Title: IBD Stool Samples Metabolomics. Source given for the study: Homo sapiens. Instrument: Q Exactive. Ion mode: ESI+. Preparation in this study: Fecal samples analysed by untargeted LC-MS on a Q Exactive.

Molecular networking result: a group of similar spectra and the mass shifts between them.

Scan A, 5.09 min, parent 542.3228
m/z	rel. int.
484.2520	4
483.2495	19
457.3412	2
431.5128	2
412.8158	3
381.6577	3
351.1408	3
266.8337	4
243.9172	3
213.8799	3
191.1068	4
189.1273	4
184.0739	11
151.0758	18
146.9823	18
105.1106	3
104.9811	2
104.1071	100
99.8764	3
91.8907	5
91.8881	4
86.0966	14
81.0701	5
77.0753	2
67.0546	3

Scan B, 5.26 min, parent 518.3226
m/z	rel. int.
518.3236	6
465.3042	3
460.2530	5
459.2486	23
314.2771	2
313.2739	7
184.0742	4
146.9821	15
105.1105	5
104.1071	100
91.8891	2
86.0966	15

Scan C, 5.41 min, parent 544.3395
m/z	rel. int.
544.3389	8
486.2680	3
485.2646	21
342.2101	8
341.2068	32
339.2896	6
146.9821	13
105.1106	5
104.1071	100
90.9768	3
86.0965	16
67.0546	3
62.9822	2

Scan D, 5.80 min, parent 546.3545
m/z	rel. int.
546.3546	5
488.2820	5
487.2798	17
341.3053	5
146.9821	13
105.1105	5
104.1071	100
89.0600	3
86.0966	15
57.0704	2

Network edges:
D = B +C2H4 (28.0319)
C = B +C2H2 (26.0169)
D = A +H4 (4.0317)

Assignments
B: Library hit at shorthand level: LPC 16:0 | C24H50NO7P | [M+Na]+.
D: C26H54NO7P, seen as [M+Na]+: LPC 18:0.
C: Likely formula C26H52NO7P ([M+Na]+, ion C26H52NNaO7P+). Class: Glycerophospholipids.
A: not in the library; C26H50NO7P as [M+Na]+, related to D by -H4. Likely change: four fewer hydrogens (two more double bonds or rings).
